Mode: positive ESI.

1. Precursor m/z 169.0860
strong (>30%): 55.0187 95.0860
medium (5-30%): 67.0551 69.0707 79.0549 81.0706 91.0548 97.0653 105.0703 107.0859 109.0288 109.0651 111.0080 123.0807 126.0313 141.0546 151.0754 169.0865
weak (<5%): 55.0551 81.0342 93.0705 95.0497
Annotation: Ion formula C9H13O3+; adduct and structure open. Confidence 1.00. CE 27.5.
Peak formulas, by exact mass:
  55.0187 = C3H3O+
  67.0551 = C5H7+
  69.0707 = C5H9+
  79.0549 = C6H7+ (C3H6O3 lost)
  81.0342 = C5H5O+ (C4H8O2 lost)
  81.0706 = C6H9+ (C3H4O3 lost)
  91.0548 = C7H7+ (C2H6O3 lost)
  95.0860 = C7H11+ (C2H2O3 lost)
  97.0653 = C6H9O+ (C3H4O2 lost)
  105.0703 = C8H9+ (CH2O2 + H2O lost)
  107.0859 = C8H11+ (CH2O3 lost)
  109.0288 = C6H5O2+ (C3H8O lost)
  109.0651 = C7H9O+ (C2H4O2 lost)
  111.0080 = C5H3O3+ (C4H10 lost)
  123.0807 = C8H11O+ (CH2O2 lost)
  141.0546 = C7H9O3+ (C2H4 lost)
  151.0754 = C9H11O2+ (H2O lost)
  169.0865 = C9H13O3+ precursor

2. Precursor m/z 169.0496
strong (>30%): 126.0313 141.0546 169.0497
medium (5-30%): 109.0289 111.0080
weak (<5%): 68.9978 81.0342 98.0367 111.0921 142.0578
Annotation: Ion C8H9O4+, likely [M+H]+ of C8H8O4; structure open. Confidence 0.82. CE 27.5.
Ranked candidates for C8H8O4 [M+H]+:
  2,6-Dimethoxyquinone, COC1=CC(=O)C=C(OC)C1=O (30%)
  2,5-Dimethoxy-1,4-benzoquinone, COC1=CC(=O)C(OC)=CC1=O (17%)
  4,5-dimethoxycyclohexa-3,5-diene-1,2-dione, COC1=CC(=O)C(=O)C=C1OC (9%)
  3,5-dimethoxycyclohexa-3,5-diene-1,2-dione, COC1=CC(=O)C(=O)C(OC)=C1 (5%)
  none of these (39%)
Peak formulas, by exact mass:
  109.0289 = C6H5O2+ (C2H4O2 lost)
  111.0080 = C5H3O3+ (C3H6O lost)
  126.0313 = C6H6O3+•
  141.0546 = C7H9O3+ (CO lost)
  169.0497 = C8H9O4+ precursor

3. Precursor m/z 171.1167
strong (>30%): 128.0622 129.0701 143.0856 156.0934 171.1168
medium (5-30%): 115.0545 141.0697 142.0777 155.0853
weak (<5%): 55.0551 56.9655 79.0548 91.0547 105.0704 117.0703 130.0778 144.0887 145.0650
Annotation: Ion formula C13H15+; adduct and structure open. Confidence 0.99. CE 27.5.
Peak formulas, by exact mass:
  55.0551 = C4H7+
  105.0704 = C8H9+ (C5H6 lost)
  115.0545 = C9H7+ (C4H8 lost)
  117.0703 = C9H9+ (C4H6 lost)
  128.0622 = C10H8+•
  129.0701 = C10H9+ (C3H6 lost)
  141.0697 = C11H9+ (C2H6 lost)
  142.0777 = C11H10+•
  143.0856 = C11H11+ (C2H4 lost)
  155.0853 = C12H11+ (CH4 lost)
  156.0934 = C12H12+•
  171.1168 = C13H15+ precursor

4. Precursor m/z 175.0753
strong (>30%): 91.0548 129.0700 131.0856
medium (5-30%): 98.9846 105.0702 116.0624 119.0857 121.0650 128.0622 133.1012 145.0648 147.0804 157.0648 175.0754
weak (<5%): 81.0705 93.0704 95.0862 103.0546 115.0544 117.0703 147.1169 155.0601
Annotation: Ion formula C11H11O2+; adduct and structure open. Confidence 1.00. CE 27.5.
Peak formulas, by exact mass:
  91.0548 = C7H7+ (C4H4O2 lost)
  105.0702 = C8H9+ (C3H2O2 lost)
  119.0857 = C9H11+ (C2O2 lost)
  121.0650 = C8H9O+ (C3H2O lost)
  128.0622 = C10H8+•
  129.0700 = C10H9+ (CH2O2 lost)
  131.0856 = C10H11+ (CO2 lost)
  145.0648 = C10H9O+ (CH2O lost)
  147.0804 = C10H11O+ (CO lost)
  157.0648 = C11H9O+ (H2O lost)

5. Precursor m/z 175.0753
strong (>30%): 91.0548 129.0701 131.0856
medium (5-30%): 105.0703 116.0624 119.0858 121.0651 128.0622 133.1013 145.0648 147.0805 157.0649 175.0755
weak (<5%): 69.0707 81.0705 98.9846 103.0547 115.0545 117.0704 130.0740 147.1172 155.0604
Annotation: Ion formula C11H11O2+; adduct and structure open. Confidence 1.00. CE 27.5.
Peak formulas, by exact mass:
  91.0548 = C7H7+ (C4H4O2 lost)
  105.0703 = C8H9+ (C3H2O2 lost)
  119.0858 = C9H11+ (C2O2 lost)
  121.0651 = C8H9O+ (C3H2O lost)
  128.0622 = C10H8+•
  129.0701 = C10H9+ (CH2O2 lost)
  131.0856 = C10H11+ (CO2 lost)
  145.0648 = C10H9O+ (CH2O lost)
  147.0805 = C10H11O+ (CO lost)
  157.0649 = C11H9O+ (H2O lost)
  175.0755 = C11H11O2+ precursor

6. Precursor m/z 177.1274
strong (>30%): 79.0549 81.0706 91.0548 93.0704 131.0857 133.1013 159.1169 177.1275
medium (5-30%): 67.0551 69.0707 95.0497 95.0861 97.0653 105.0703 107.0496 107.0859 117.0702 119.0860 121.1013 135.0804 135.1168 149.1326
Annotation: Ion formula C12H17O+; adduct and structure open. Confidence 1.00. CE 27.5.
Peak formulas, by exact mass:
  67.0551 = C5H7+
  69.0707 = C5H9+
  79.0549 = C6H7+ (C6H10O lost)
  81.0706 = C6H9+ (C6H8O lost)
  91.0548 = C7H7+ (C5H10O lost)
  93.0704 = C7H9+ (C5H8O lost)
  95.0497 = C6H7O+ (C6H10 lost)
  95.0861 = C7H11+ (C5H6O lost)
  97.0653 = C6H9O+ (C6H8 lost)
  105.0703 = C8H9+ (C4H8O lost)
  107.0496 = C7H7O+ (C5H10 lost)
  107.0859 = C8H11+ (C4H6O lost)
  117.0702 = C9H9+ (C3H8O lost)
  119.0860 = C9H11+ (C3H6O lost)
  121.1013 = C9H13+ (C3H4O lost)
  131.0857 = C10H11+ (C2H6O lost)
  133.1013 = C10H13+ (C2H4O lost)
  135.0804 = C9H11O+ (C3H6 lost)
  135.1168 = C10H15+ (C2H2O lost)
  149.1326 = C11H17+ (CO lost)
  159.1169 = C12H15+ (H2O lost)
  177.1275 = C12H17O+ precursor

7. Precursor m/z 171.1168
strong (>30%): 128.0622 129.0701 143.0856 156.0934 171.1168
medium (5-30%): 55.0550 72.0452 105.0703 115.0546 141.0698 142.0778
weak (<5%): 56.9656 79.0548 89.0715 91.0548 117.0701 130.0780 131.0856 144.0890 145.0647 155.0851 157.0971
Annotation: Ion formula C13H15+; adduct and structure open. Confidence 0.98. CE 27.5.
Peak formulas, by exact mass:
  55.0550 = C4H7+
  79.0548 = C6H7+ (C7H8 lost)
  91.0548 = C7H7+ (C6H8 lost)
  105.0703 = C8H9+ (C5H6 lost)
  115.0546 = C9H7+ (C4H8 lost)
  117.0701 = C9H9+ (C4H6 lost)
  128.0622 = C10H8+•
  129.0701 = C10H9+ (C3H6 lost)
  141.0698 = C11H9+ (C2H6 lost)
  142.0778 = C11H10+•
  143.0856 = C11H11+ (C2H4 lost)
  155.0851 = C12H11+ (CH4 lost)
  156.0934 = C12H12+•
  171.1168 = C13H15+ precursor

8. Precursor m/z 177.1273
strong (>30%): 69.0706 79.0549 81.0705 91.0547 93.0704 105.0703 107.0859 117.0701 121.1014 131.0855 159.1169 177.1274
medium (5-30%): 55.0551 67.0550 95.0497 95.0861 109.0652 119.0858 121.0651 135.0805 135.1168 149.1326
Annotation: Ion formula C12H17O+; adduct and structure open. Confidence 1.00. CE 27.5.
Peak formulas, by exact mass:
  55.0551 = C4H7+
  67.0550 = C5H7+
  69.0706 = C5H9+
  79.0549 = C6H7+ (C6H10O lost)
  81.0705 = C6H9+ (C6H8O lost)
  91.0547 = C7H7+ (C5H10O lost)
  93.0704 = C7H9+ (C5H8O lost)
  95.0497 = C6H7O+ (C6H10 lost)
  95.0861 = C7H11+ (C5H6O lost)
  105.0703 = C8H9+ (C4H8O lost)
  107.0859 = C8H11+ (C4H6O lost)
  109.0652 = C7H9O+ (C5H8 lost)
  117.0701 = C9H9+ (C3H8O lost)
  119.0858 = C9H11+ (C3H6O lost)
  121.0651 = C8H9O+ (C4H8 lost)
  121.1014 = C9H13+ (C3H4O lost)
  131.0855 = C10H11+ (C2H6O lost)
  135.0805 = C9H11O+ (C3H6 lost)
  135.1168 = C10H15+ (C2H2O lost)
  149.1326 = C11H17+ (CO lost)
  159.1169 = C12H15+ (H2O lost)
  177.1274 = C12H17O+ precursor

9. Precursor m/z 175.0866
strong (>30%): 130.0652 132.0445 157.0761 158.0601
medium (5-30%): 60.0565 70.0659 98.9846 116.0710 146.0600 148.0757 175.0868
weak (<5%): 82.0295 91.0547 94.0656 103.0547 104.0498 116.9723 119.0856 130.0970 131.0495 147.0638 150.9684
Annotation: Ion C10H11N2O+, likely [M+H]+ of C10H10N2O; structure open. Confidence 0.80. CE 27.5.
Peak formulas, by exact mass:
  70.0659 = C4H8N+
  94.0656 = C6H8N+ (C4H3NO lost)
  130.0652 = C9H8N+ (CH3NO lost)
  132.0445 = C8H6NO+ (C2H5N lost)
  146.0600 = C9H8NO+ (CH3N lost)
  148.0757 = C9H10NO+ (HCN lost)
  157.0761 = C10H9N2+ (H2O lost)
  158.0601 = C10H8NO+ (NH3 lost)
  175.0868 = C10H11N2O+ precursor

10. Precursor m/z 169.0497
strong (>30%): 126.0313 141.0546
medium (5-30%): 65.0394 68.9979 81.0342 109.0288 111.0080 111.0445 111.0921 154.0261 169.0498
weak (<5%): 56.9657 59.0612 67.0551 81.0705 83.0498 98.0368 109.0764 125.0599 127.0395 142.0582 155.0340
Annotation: Ion C8H9O4+, likely [M+H]+ of C8H8O4; structure open. Confidence 0.82. CE 27.5.
Ranked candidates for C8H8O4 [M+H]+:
  2,6-Dimethoxyquinone, COC1=CC(=O)C=C(OC)C1=O (30%)
  2,5-Dimethoxy-1,4-benzoquinone, COC1=CC(=O)C(OC)=CC1=O (17%)
  4,5-dimethoxycyclohexa-3,5-diene-1,2-dione, COC1=CC(=O)C(=O)C=C1OC (9%)
  3,5-dimethoxycyclohexa-3,5-diene-1,2-dione, COC1=CC(=O)C(=O)C(OC)=C1 (5%)
  none of these (39%)
Peak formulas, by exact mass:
  65.0394 = C5H5+
  68.9979 = C3HO2+
  81.0342 = C5H5O+ (C3H4O3 lost)
  109.0288 = C6H5O2+ (C2H4O2 lost)
  111.0080 = C5H3O3+ (C3H6O lost)
  111.0445 = C6H7O2+ (C2H2O2 lost)
  125.0599 = C7H9O2+ (CO2 lost)
  126.0313 = C6H6O3+•
  127.0395 = C6H7O3+ (C2H2O lost)
  141.0546 = C7H9O3+ (CO lost)
  169.0498 = C8H9O4+ precursor

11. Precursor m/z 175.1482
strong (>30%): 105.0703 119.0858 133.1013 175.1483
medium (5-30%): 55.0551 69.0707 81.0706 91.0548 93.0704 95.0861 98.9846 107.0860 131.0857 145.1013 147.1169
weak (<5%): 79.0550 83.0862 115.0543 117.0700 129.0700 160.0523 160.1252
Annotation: Ion formula C13H19+; adduct and structure open. Confidence 1.00. CE 27.5.
Ranked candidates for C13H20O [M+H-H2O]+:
  2,5,5-trimethyl-1,3,6,7-tetrahydronaphthalen-2-ol, CC1(O)CC=C2C(=CCCC2(C)C)C1 (12%)
  CC1=CC2=CC(O)CC(C)(C)C2CC1 (in silico) (3%)
  none of these (85%)
Peak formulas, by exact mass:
  55.0551 = C4H7+
  69.0707 = C5H9+
  79.0550 = C6H7+ (C7H12 lost)
  81.0706 = C6H9+ (C7H10 lost)
  83.0862 = C6H11+ (C7H8 lost)
  91.0548 = C7H7+ (C6H12 lost)
  93.0704 = C7H9+ (C6H10 lost)
  95.0861 = C7H11+ (C6H8 lost)
  105.0703 = C8H9+ (C5H10 lost)
  107.0860 = C8H11+ (C5H8 lost)
  117.0700 = C9H9+ (C4H10 lost)
  119.0858 = C9H11+ (C4H8 lost)
  131.0857 = C10H11+ (C3H8 lost)
  133.1013 = C10H13+ (C3H6 lost)
  145.1013 = C11H13+ (C2H6 lost)
  147.1169 = C11H15+ (C2H4 lost)
  175.1483 = C13H19+ precursor

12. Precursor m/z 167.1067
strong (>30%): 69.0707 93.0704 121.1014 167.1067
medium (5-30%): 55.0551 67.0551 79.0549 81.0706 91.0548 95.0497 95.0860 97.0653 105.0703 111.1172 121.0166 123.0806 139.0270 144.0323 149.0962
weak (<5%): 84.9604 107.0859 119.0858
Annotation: Ion C10H15O2+, likely [M+H]+ of C10H14O2; structure open. Confidence 0.96. CE 27.5.
Ranked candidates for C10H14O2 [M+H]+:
  Nepetalactone, CC1=COC(=O)C2C(C)CCC12 (8%)
  3-propan-2-ylidene-5-prop-1-en-2-yloxolan-2-one, C=C(C)C1CC(=C(C)C)C(=O)O1 (8%)
  Mintlactone, CC1=C2CCC(C)CC2OC1=O (4%)
  2,4-dimethyl-3-(2-methylprop-1-enyl)-2H-furan-5-one, CC(C)=CC1=C(C)C(=O)OC1C (4%)
  none of these (76%)
Peak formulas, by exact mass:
  55.0551 = C4H7+
  67.0551 = C5H7+
  69.0707 = C5H9+ (C5H6O2 lost)
  79.0549 = C6H7+ (C4H8O2 lost)
  81.0706 = C6H9+ (C4H6O2 lost)
  91.0548 = C7H7+ (C3H8O2 lost)
  93.0704 = C7H9+ (C3H6O2 lost)
  95.0497 = C6H7O+ (C4H8O lost)
  95.0860 = C7H11+ (C3H4O2 lost)
  97.0653 = C6H9O+ (C4H6O lost)
  105.0703 = C8H9+ (C2H6O2 lost)
  107.0859 = C8H11+ (C2H4O2 lost)
  111.1172 = C8H15+ (C2O2 lost)
  119.0858 = C9H11+ (CH4O2 lost)
  121.1014 = C9H13+ (CH2O2 lost)
  123.0806 = C8H11O+ (C2H4O lost)
  149.0962 = C10H13O+ (H2O lost)
  167.1067 = C10H15O2+ precursor

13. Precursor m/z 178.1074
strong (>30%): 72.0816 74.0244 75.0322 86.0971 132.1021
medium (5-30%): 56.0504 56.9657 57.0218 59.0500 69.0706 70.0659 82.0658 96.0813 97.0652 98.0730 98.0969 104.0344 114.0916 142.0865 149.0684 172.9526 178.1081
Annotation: Ion C7H16NO4+, likely [M+H]+ of C7H15NO4; structure open. Likely class: Carboxylic acids and derivatives. Confidence 0.92. CE 27.5.
Peak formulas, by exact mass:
  56.0504 = C3H6N+
  59.0500 = C3H7O+
  69.0706 = C5H9+
  70.0659 = C4H8N+
  72.0816 = C4H10N+
  74.0244 = C2H4NO2+
  82.0658 = C5H8N+ (C2H8O4 lost)
  86.0971 = C5H12N+ (C2H4O4 lost)
  96.0813 = C6H10N+ (CH6O4 lost)
  97.0652 = C6H9O+ (CH7NO3 lost)
  98.0969 = C6H12N+ (CH4O4 lost)
  104.0344 = C3H6NO3+ (C4H10O lost)
  114.0916 = C6H12NO+ (CH2O2 + H2O lost)
  132.1021 = C6H14NO2+ (CH2O2 lost)
  142.0865 = C7H12NO2+ (2 H2O lost)
  178.1081 = C7H16NO4+ precursor

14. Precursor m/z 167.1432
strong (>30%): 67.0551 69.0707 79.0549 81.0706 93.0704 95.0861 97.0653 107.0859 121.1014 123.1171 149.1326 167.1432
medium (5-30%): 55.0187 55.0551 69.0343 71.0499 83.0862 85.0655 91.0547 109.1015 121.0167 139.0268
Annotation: Ion formula C11H19O+; adduct and structure open. Confidence 1.00. CE 27.5.
Peak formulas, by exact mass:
  55.0187 = C3H3O+
  55.0551 = C4H7+
  67.0551 = C5H7+
  69.0343 = C4H5O+ (C7H14 lost)
  69.0707 = C5H9+ (C6H10O lost)
  71.0499 = C4H7O+ (C7H12 lost)
  79.0549 = C6H7+ (C5H12O lost)
  81.0706 = C6H9+ (C5H10O lost)
  83.0862 = C6H11+ (C5H8O lost)
  85.0655 = C5H9O+ (C6H10 lost)
  91.0547 = C7H7+ (C4H12O lost)
  93.0704 = C7H9+ (C4H10O lost)
  95.0861 = C7H11+ (C4H8O lost)
  97.0653 = C6H9O+ (C5H10 lost)
  107.0859 = C8H11+ (C3H8O lost)
  109.1015 = C8H13+ (C3H6O lost)
  121.1014 = C9H13+ (C2H6O lost)
  123.1171 = C9H15+ (C2H4O lost)
  149.1326 = C11H17+ (H2O lost)
  167.1432 = C11H19O+ precursor

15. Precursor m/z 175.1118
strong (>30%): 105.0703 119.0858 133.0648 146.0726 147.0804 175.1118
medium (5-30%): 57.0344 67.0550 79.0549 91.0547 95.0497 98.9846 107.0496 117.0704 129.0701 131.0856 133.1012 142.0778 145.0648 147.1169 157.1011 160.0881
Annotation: Ion formula C12H15O+; adduct and structure open. Confidence 0.99. CE 27.5.
Peak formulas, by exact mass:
  57.0344 = C3H5O+
  67.0550 = C5H7+
  79.0549 = C6H7+ (C6H8O lost)
  91.0547 = C7H7+ (C5H8O lost)
  95.0497 = C6H7O+ (C6H8 lost)
  105.0703 = C8H9+ (C4H6O lost)
  107.0496 = C7H7O+ (C5H8 lost)
  117.0704 = C9H9+ (C3H6O lost)
  119.0858 = C9H11+ (C3H4O lost)
  129.0701 = C10H9+ (C2H6O lost)
  131.0856 = C10H11+ (C2H4O lost)
  133.0648 = C9H9O+ (C3H6 lost)
  133.1012 = C10H13+ (C2H2O lost)
  142.0778 = C11H10+•
  145.0648 = C10H9O+ (C2H6 lost)
  146.0726 = C10H10O+•
  147.0804 = C10H11O+ (C2H4 lost)
  147.1169 = C11H15+ (CO lost)
  157.1011 = C12H13+ (H2O lost)
  175.1118 = C12H15O+ precursor

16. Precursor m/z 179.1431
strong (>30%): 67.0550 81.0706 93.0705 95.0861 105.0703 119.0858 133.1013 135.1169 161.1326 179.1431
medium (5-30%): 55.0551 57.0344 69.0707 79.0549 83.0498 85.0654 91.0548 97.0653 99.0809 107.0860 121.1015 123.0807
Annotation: Ion formula C12H19O+; adduct and structure open. Confidence 1.00. CE 27.5.
Ranked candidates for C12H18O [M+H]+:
  2-(cyclohexen-1-yl)cyclohexan-1-one, O=C1CCCCC1C1=CCCCC1 (11%)
  none of these (89%)
Peak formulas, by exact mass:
  55.0551 = C4H7+
  57.0344 = C3H5O+
  67.0550 = C5H7+
  69.0707 = C5H9+
  79.0549 = C6H7+
  81.0706 = C6H9+ (C6H10O lost)
  83.0498 = C5H7O+ (C7H12 lost)
  85.0654 = C5H9O+ (C7H10 lost)
  91.0548 = C7H7+ (C5H12O lost)
  93.0705 = C7H9+ (C5H10O lost)
  95.0861 = C7H11+ (C5H8O lost)
  97.0653 = C6H9O+ (C6H10 lost)
  99.0809 = C6H11O+ (C6H8 lost)
  105.0703 = C8H9+ (C4H10O lost)
  107.0860 = C8H11+ (C4H8O lost)
  119.0858 = C9H11+ (C3H8O lost)
  121.1015 = C9H13+ (C3H6O lost)
  123.0807 = C8H11O+ (C4H8 lost)
  133.1013 = C10H13+ (C2H6O lost)
  135.1169 = C10H15+ (C2H4O lost)
  161.1326 = C12H17+ (H2O lost)
  179.1431 = C12H19O+ precursor

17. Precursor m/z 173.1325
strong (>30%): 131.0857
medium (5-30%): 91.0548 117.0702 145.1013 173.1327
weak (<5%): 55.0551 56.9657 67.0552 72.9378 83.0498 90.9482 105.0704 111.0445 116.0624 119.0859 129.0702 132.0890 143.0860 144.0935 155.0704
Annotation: Ion formula C13H17+; adduct and structure open. Confidence 1.00. CE 27.5.
Peak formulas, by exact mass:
  91.0548 = C7H7+ (C6H10 lost)
  105.0704 = C8H9+ (C5H8 lost)
  117.0702 = C9H9+ (C4H8 lost)
  129.0702 = C10H9+ (C3H8 lost)
  131.0857 = C10H11+ (C3H6 lost)
  145.1013 = C11H13+ (C2H4 lost)
  173.1327 = C13H17+ precursor

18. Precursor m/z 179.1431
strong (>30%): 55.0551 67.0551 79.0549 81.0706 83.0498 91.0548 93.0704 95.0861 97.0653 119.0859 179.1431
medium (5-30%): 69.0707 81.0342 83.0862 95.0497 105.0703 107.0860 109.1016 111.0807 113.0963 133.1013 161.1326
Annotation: Ion formula C12H19O+; adduct and structure open. Confidence 1.00. CE 27.5.
Peak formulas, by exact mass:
  55.0551 = C4H7+
  67.0551 = C5H7+
  69.0707 = C5H9+
  79.0549 = C6H7+
  81.0342 = C5H5O+ (C7H14 lost)
  81.0706 = C6H9+ (C6H10O lost)
  83.0498 = C5H7O+ (C7H12 lost)
  83.0862 = C6H11+ (C6H8O lost)
  91.0548 = C7H7+ (C5H12O lost)
  93.0704 = C7H9+ (C5H10O lost)
  95.0497 = C6H7O+ (C6H12 lost)
  95.0861 = C7H11+ (C5H8O lost)
  97.0653 = C6H9O+ (C6H10 lost)
  105.0703 = C8H9+ (C4H10O lost)
  107.0860 = C8H11+ (C4H8O lost)
  109.1016 = C8H13+ (C4H6O lost)
  111.0807 = C7H11O+ (C5H8 lost)
  113.0963 = C7H13O+ (C5H6 lost)
  119.0859 = C9H11+ (C3H8O lost)
  133.1013 = C10H13+ (C2H6O lost)
  161.1326 = C12H17+ (H2O lost)
  179.1431 = C12H19O+ precursor

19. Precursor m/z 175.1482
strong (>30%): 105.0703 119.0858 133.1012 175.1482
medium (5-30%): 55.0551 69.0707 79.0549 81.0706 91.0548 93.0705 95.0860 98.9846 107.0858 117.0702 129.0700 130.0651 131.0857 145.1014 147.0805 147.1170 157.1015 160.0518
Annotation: Ion formula C13H19+; adduct and structure open. Confidence 1.00. CE 27.5.
Peak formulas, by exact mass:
  55.0551 = C4H7+
  69.0707 = C5H9+
  79.0549 = C6H7+ (C7H12 lost)
  81.0706 = C6H9+ (C7H10 lost)
  91.0548 = C7H7+ (C6H12 lost)
  93.0705 = C7H9+ (C6H10 lost)
  95.0860 = C7H11+ (C6H8 lost)
  105.0703 = C8H9+ (C5H10 lost)
  107.0858 = C8H11+ (C5H8 lost)
  117.0702 = C9H9+ (C4H10 lost)
  119.0858 = C9H11+ (C4H8 lost)
  131.0857 = C10H11+ (C3H8 lost)
  133.1012 = C10H13+ (C3H6 lost)
  145.1014 = C11H13+ (C2H6 lost)
  147.1170 = C11H15+ (C2H4 lost)
  175.1482 = C13H19+ precursor

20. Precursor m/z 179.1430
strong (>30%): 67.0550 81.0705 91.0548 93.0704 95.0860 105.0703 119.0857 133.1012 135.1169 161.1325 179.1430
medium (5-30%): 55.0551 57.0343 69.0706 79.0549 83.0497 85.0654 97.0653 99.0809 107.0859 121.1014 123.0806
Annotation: Level 3: related to the [M+H-2H2O]+ ion of 12-Hydroxy lauric acid, O=C(O)CCCCCCCCCCCO, with -H2 (-2.0157 Da). Ion formula C12H19O+. CE 27.5.
Peak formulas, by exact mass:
  55.0551 = C4H7+
  57.0343 = C3H5O+
  67.0550 = C5H7+
  69.0706 = C5H9+
  79.0549 = C6H7+
  81.0705 = C6H9+ (C6H10O lost)
  83.0497 = C5H7O+ (C7H12 lost)
  85.0654 = C5H9O+ (C7H10 lost)
  91.0548 = C7H7+ (C5H12O lost)
  93.0704 = C7H9+ (C5H10O lost)
  95.0860 = C7H11+ (C5H8O lost)
  97.0653 = C6H9O+ (C6H10 lost)
  99.0809 = C6H11O+ (C6H8 lost)
  105.0703 = C8H9+ (C4H10O lost)
  107.0859 = C8H11+ (C4H8O lost)
  119.0857 = C9H11+ (C3H8O lost)
  121.1014 = C9H13+ (C3H6O lost)
  123.0806 = C8H11O+ (C4H8 lost)
  133.1012 = C10H13+ (C2H6O lost)
  135.1169 = C10H15+ (C2H4O lost)
  161.1325 = C12H17+ (H2O lost)
  179.1430 = C12H19O+ precursor

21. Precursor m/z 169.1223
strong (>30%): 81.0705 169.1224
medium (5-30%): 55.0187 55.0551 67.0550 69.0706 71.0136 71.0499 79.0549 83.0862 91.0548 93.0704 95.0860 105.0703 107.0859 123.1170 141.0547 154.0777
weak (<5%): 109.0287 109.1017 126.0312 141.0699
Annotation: Ion formula C10H17O2+; adduct and structure open. Confidence 1.00. CE 27.5.
Peak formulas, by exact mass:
  55.0187 = C3H3O+
  55.0551 = C4H7+
  67.0550 = C5H7+
  69.0706 = C5H9+
  71.0136 = C3H3O2+ (C7H14 lost)
  71.0499 = C4H7O+ (C6H10O lost)
  79.0549 = C6H7+ (C4H10O2 lost)
  81.0705 = C6H9+ (C4H8O2 lost)
  83.0862 = C6H11+ (C4H6O2 lost)
  91.0548 = C7H7+ (C3H10O2 lost)
  93.0704 = C7H9+ (C3H8O2 lost)
  95.0860 = C7H11+ (C3H6O2 lost)
  105.0703 = C8H9+ (C2H8O2 lost)
  107.0859 = C8H11+ (C2H6O2 lost)
  109.1017 = C8H13+ (C2H4O2 lost)
  123.1170 = C9H15+ (CH2O2 lost)
  169.1224 = C10H17O2+ precursor

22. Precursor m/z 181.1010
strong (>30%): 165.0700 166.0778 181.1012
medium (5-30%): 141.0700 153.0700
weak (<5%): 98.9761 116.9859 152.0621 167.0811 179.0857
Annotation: Ion formula C14H13+; adduct and structure open. Confidence 1.00. CE 27.5.
Peak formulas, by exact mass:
  141.0700 = C11H9+ (C3H4 lost)
  153.0700 = C12H9+ (C2H4 lost)
  165.0700 = C13H9+ (CH4 lost)
  166.0778 = C13H10+•
  181.1012 = C14H13+ precursor

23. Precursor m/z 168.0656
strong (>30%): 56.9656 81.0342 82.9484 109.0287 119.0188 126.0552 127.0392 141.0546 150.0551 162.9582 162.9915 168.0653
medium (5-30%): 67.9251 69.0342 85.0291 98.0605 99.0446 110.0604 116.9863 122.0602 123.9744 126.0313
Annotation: Ion formula C8H10NO3+; adduct and structure open. Confidence 0.97. CE 27.5.
Peak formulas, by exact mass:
  69.0342 = C4H5O+ (C4H5NO2 lost)
  81.0342 = C5H5O+ (C3H5NO2 lost)
  85.0291 = C4H5O2+ (C4H5NO lost)
  98.0605 = C5H8NO+ (C3H2O2 lost)
  99.0446 = C5H7O2+ (C3H3NO lost)
  109.0287 = C6H5O2+ (C2H5NO lost)
  110.0604 = C6H8NO+ (C2H2O2 lost)
  122.0602 = C7H8NO+ (CH2O2 lost)
  126.0313 = C6H6O3+•
  126.0552 = C6H8NO2+ (C2H2O lost)
  127.0392 = C6H7O3+ (C2H3N lost)
  141.0546 = C7H9O3+ (HCN lost)
  150.0551 = C8H8NO2+ (H2O lost)
  168.0653 = C8H10NO3+ precursor

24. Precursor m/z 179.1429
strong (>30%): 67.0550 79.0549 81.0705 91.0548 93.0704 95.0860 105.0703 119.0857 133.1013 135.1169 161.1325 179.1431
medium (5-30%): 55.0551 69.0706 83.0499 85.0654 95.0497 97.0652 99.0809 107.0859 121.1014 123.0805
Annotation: Level 3: related to the [M+H-2H2O]+ ion of 12-Hydroxy lauric acid, O=C(O)CCCCCCCCCCCO, with -H2 (-2.0157 Da). Ion formula C12H19O+. CE 27.5.
Peak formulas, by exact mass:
  55.0551 = C4H7+
  67.0550 = C5H7+
  69.0706 = C5H9+
  79.0549 = C6H7+
  81.0705 = C6H9+ (C6H10O lost)
  83.0499 = C5H7O+ (C7H12 lost)
  85.0654 = C5H9O+ (C7H10 lost)
  91.0548 = C7H7+ (C5H12O lost)
  93.0704 = C7H9+ (C5H10O lost)
  95.0497 = C6H7O+ (C6H12 lost)
  95.0860 = C7H11+ (C5H8O lost)
  97.0652 = C6H9O+ (C6H10 lost)
  99.0809 = C6H11O+ (C6H8 lost)
  105.0703 = C8H9+ (C4H10O lost)
  107.0859 = C8H11+ (C4H8O lost)
  119.0857 = C9H11+ (C3H8O lost)
  121.1014 = C9H13+ (C3H6O lost)
  123.0805 = C8H11O+ (C4H8 lost)
  133.1013 = C10H13+ (C2H6O lost)
  135.1169 = C10H15+ (C2H4O lost)
  161.1325 = C12H17+ (H2O lost)
  179.1431 = C12H19O+ precursor

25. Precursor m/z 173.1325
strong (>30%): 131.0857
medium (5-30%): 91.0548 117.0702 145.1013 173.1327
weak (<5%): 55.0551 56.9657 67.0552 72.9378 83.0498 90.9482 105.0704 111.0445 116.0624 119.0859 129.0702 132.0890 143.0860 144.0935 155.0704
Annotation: Ion formula C13H17+; adduct and structure open. Confidence 1.00. CE 27.5.
Peak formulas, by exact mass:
  91.0548 = C7H7+ (C6H10 lost)
  105.0704 = C8H9+ (C5H8 lost)
  117.0702 = C9H9+ (C4H8 lost)
  129.0702 = C10H9+ (C3H8 lost)
  131.0857 = C10H11+ (C3H6 lost)
  145.1013 = C11H13+ (C2H4 lost)
  173.1327 = C13H17+ precursor

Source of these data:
Study organism: Taraxacum mongolicum
Acquired on: Q Exactive
Data set: Reference metabolome of Taraxacum mongolicum, several tissues, redundant spectra removed
